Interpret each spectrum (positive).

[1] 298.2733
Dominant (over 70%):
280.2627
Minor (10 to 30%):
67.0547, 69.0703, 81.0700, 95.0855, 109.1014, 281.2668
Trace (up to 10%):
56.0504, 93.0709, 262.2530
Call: Level 3: related to SPB 17:1;O2, with +C (+12.0000 Da). Ion C18H36NO2+, neutral C18H35NO2. The scaffold is a hypothesis. Eluted at 4.8 min.

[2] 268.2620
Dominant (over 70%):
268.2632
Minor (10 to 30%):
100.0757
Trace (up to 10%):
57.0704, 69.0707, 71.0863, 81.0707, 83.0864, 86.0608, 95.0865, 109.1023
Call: Composition C17H34NO+; not identified further. Eluted at 4.8 min.

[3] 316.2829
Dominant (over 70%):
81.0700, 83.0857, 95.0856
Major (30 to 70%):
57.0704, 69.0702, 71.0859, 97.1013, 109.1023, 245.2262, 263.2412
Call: Composition C18H38NO3+; not identified further. Eluted at 4.8 min.
Structure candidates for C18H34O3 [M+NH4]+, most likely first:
  FA 18:1+1O, CCCCCCCCC1OC1CCCCCCCC(=O)O (0.48)
  something else (0.52)

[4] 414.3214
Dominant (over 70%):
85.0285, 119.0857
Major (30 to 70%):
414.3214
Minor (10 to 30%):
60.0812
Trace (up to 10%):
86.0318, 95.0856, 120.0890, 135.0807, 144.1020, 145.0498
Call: CAR 16:1;O, C23H43NO5, [M+H]+; acylcarnitine by its class-specific fragments. Eluted at 4.8 min.

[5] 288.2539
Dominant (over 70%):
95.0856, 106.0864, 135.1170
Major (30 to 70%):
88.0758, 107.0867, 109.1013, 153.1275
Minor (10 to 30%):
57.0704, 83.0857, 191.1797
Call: Composition C16H34NO3+; not identified further. Eluted at 4.9 min.
Structure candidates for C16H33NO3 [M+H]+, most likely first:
  Lauryl diethanolamide, CCCCCCCCCCCC(=O)N(CCO)CCO (0.12)
  N-(1,3-dihydroxy-2-methylpropan-2-yl)dodecanamide, CCCCCCCCCCCC(=O)NC(C)(CO)CO (0.03)
  something else (0.85)

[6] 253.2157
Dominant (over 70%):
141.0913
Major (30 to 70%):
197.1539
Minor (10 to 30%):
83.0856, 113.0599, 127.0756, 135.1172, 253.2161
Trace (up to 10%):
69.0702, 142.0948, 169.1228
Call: Composition C16H29O2+; not identified further. Eluted at 4.9 min.

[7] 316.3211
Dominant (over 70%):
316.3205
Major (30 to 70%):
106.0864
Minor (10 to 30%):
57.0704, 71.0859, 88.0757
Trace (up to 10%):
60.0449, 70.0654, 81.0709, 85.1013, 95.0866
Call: Composition C19H42NO2+; not identified further. Eluted at 4.9 min.

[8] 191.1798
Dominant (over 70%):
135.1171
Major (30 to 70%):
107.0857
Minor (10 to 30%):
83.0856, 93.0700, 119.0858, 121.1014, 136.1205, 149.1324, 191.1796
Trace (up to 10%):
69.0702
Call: Composition C14H23+; not identified further. Possibly formed in the source. Eluted at 4.9 min.

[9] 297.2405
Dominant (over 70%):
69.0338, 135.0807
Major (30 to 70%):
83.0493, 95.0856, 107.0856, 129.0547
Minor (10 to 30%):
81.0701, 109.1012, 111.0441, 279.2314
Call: Composition C18H33O3+; not identified further. Eluted at 4.9 min.

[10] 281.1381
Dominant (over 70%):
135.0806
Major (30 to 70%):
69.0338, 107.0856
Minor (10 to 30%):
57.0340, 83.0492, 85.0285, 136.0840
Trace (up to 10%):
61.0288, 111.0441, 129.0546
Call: Composition C15H21O5+; not identified further. Eluted at 4.9 min.
Structure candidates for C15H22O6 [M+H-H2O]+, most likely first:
  Cc1ccc(C2OC(CO)C(O)C(C(O)CO)O2)cc1C (0.27)
  Cc1ccc(C2OCC(O)C(C(O)C(O)CO)O2)cc1C (0.09)
  Cc1ccc(C2OCC(O)C(C(O)C(O)CO)O2)c(C)c1 (0.07)
  something else (0.57)

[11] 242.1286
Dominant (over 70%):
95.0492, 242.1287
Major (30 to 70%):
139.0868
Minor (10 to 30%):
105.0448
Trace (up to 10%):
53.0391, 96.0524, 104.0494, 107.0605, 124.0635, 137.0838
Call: Likely formula C14H15N3O ([M+H]+, ion C14H16N3O+). Eluted at 4.9 min.
Structure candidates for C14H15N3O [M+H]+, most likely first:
  2-methoxy-5-methyl-4-phenyldiazenylaniline, COc1cc(N=Nc2ccccc2)c(C)cc1N (0.46)
  5-methoxy-2-methyl-4-phenyldiazenylaniline, COc1cc(N)c(C)cc1N=Nc1ccccc1 (0.09)
  5-methoxy-2-methyl-3-phenyldiazenylaniline, COc1cc(N)c(C)c(N=Nc2ccccc2)c1 (0.04)
  something else (0.41)

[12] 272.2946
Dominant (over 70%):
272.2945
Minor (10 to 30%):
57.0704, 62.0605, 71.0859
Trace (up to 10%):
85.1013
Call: Composition C17H38NO+; not identified further. Eluted at 5.0 min.

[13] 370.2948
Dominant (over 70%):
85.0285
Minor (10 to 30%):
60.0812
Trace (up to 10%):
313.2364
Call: Composition C21H40NO4+; not identified further. Class: Fatty Acyls. Eluted at 5.0 min.

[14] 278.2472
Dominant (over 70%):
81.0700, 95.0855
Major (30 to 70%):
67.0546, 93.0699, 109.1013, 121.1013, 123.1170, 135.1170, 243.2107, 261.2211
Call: Composition C18H32NO+; not identified further. Eluted at 5.0 min.

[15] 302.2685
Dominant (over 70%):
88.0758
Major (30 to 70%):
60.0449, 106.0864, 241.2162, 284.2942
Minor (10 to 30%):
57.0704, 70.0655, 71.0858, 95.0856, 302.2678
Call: Likely formula C17H35NO3 ([M+H]+, ion C17H36NO3+). Class: Fatty Acyls. Eluted at 5.0 min.
Structure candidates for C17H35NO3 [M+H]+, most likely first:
  N,N-bis(2-hydroxyethyl)tridecanamide, CCCCCCCCCCCCC(=O)N(CCO)CCO (0.33)
  something else (0.67)

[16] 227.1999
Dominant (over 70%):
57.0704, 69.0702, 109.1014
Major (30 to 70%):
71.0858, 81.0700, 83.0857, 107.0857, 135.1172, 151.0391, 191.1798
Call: Composition C14H27O2+; not identified further. Class: Fatty Acyls. Eluted at 5.1 min.

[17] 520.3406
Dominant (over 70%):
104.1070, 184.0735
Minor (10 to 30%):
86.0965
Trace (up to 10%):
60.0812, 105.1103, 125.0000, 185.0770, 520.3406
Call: LPC 18:2, C26H50NO7P, [M+H]+; lysophosphatidylcholine by its class-specific fragments. Eluted at 5.1 min.

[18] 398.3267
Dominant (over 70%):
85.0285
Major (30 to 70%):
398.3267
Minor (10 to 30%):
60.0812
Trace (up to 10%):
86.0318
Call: Composition C23H44NO4+; not identified further. Class: Fatty Acyls. Eluted at 5.1 min.

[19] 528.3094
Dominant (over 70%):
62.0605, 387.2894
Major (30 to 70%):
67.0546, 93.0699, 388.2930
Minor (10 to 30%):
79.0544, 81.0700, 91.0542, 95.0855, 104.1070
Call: Composition C27H47NO7P+; not identified further. Eluted at 5.1 min.

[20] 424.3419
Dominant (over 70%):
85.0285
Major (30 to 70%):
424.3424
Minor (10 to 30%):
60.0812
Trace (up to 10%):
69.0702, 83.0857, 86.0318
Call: Composition C25H46NO4+; not identified further. Class: Fatty Acyls. Eluted at 5.2 min.

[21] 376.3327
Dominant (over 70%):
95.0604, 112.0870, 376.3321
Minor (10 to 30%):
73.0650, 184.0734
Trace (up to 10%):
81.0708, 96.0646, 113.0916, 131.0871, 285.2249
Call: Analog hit: C16 0 N-Acyl Histamine | CCCCCCCCCCCCCCCC(=O)NCCc1c[nH]cn1 | [M+H]+ | delta +26.0157 | +C2H2. That gives C23H41N3O ([M+H]+). Likely change: C2H2 more (two carbons and a double bond). The scaffold is a hypothesis. Eluted at 5.2 min.

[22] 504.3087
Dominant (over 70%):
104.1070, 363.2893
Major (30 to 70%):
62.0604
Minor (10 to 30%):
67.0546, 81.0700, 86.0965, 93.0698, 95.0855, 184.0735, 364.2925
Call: Composition C25H47NO7P+; not identified further. Class: Glycerophospholipids. Possibly formed in the source. Eluted at 5.2 min.

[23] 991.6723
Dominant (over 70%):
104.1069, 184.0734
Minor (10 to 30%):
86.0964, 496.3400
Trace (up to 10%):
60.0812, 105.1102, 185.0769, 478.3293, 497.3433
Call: Composition C48H101N2O14P2+; not identified further. Eluted at 5.2 min.

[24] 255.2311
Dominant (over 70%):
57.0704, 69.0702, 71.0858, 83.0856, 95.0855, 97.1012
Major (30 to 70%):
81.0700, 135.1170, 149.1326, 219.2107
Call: Composition C16H31O2+; not identified further. Eluted at 5.2 min.

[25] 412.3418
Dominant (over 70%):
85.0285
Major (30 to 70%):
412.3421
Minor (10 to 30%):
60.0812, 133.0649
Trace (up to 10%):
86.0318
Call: CAR 17:1, C24H45NO4, [M+H]+; acylcarnitine by its class-specific fragments. Eluted at 5.2 min.

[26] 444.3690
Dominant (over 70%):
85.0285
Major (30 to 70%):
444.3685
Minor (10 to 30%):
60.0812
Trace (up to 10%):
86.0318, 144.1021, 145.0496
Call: Lipid: CAR 18:0;O (C25H49NO5, [M+H]+). Eluted at 5.2 min.

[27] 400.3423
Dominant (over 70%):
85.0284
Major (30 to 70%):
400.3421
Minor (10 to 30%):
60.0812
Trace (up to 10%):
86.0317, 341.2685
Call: Composition C23H46NO4+; not identified further. Class: Fatty Acyls. Eluted at 5.2 min.

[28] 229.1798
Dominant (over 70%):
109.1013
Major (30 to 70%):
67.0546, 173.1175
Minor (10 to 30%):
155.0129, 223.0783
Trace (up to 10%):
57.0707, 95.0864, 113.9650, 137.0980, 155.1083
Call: Likely formula C13H24O3 ([M+H]+, ion C13H25O3+). Eluted at 5.2 min.
Structure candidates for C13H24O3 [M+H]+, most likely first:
  butyl 8-oxononanoate, CCCCOC(=O)CCCCCCC(C)=O (0.10)
  5-(butoxymethyl)-3-butyloxolan-2-one, CCCCOCC1CC(CCCC)C(=O)O1 (0.03)
  something else (0.87)

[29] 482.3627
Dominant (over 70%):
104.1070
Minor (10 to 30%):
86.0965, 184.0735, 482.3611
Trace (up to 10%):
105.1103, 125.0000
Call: C24H52NO6P, seen as [M+H]+: LPC O-16:0. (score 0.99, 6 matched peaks). Eluted at 5.3 min.

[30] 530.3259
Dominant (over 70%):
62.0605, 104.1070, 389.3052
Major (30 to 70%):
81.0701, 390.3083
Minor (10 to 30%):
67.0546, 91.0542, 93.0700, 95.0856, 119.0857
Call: Composition C27H49NO7P+; not identified further. Class: Glycerophospholipids. Eluted at 5.3 min.

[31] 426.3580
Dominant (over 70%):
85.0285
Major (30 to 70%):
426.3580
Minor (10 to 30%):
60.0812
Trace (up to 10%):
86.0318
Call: Composition C25H48NO4+; not identified further. Class: Fatty Acyls. Eluted at 5.3 min.

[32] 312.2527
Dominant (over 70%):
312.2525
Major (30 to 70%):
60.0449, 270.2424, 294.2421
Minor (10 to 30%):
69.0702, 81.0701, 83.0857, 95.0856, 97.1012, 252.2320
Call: Composition C18H34NO3+; not identified further. Eluted at 5.3 min.

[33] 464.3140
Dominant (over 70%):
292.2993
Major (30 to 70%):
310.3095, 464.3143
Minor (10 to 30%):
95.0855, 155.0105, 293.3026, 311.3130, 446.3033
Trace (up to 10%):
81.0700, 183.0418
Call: Likely formula C23H46NO6P ([M+H]+, ion C23H47NO6P+). Class: Glycerophospholipids. Eluted at 5.3 min.
Structure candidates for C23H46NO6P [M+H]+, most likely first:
  CCCCCC=CCC=CCCCCCCCCNCCOP(=O)(O)OCC(O)CO (in silico) (0.13)
  something else (0.87)

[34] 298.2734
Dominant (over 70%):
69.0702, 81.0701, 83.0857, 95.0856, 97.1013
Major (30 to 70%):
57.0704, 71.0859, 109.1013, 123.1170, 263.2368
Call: Composition C18H36NO2+; not identified further. Possibly formed in the source. Eluted at 5.4 min.

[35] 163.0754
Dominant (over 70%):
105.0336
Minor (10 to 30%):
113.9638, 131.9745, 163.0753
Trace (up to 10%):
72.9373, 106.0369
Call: Composition C10H11O2+; not identified further. Eluted at 5.4 min.
Structure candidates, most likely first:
  Benzoylacetone, CC(=O)CC(=O)c1ccccc1 as [M+H]+ (0.30)
  Allyl benzoate, C=CCOC(=O)c1ccccc1 as [M+H]+ (0.06)
  2-hydroxypropyl benzoate, CC(O)COC(=O)c1ccccc1 as [M+H-H2O]+ (0.05)
  3-hydroxypropyl benzoate, O=C(OCCCO)c1ccccc1 as [M+H-H2O]+ (0.03)
  something else (0.56)

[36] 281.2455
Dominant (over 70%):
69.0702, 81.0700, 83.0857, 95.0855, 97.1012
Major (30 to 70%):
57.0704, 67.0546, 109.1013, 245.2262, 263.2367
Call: Composition C18H33O2+; not identified further. Eluted at 5.4 min.

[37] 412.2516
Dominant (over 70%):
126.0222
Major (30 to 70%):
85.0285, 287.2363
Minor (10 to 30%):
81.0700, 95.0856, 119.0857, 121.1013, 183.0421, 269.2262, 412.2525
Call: C22H37NO4S, seen as [M+H]+: FA 20:4 amide of taurine. Eluted at 5.4 min.

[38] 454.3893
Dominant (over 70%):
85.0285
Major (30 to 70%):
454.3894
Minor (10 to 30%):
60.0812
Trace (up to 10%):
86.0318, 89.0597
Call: Level 3: CAR 20:1 | C27H51NO4 | [M+H]+. Eluted at 5.4 min.

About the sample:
Organism: Mus musculus
Mass spectrometer: Q-Exactive
Preparation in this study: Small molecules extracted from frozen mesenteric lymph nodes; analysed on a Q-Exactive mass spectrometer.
Run details: treatment: IHH exposure in chamber; medium: high-fat diet; genotype: LDLR knockout; material: mesenteric lymph node; time: 4 weeks; latitude and longitude as deposited: 32.84 N, 117.26 W
Project: Mouse Mesenteric Lymph Node Metabolites
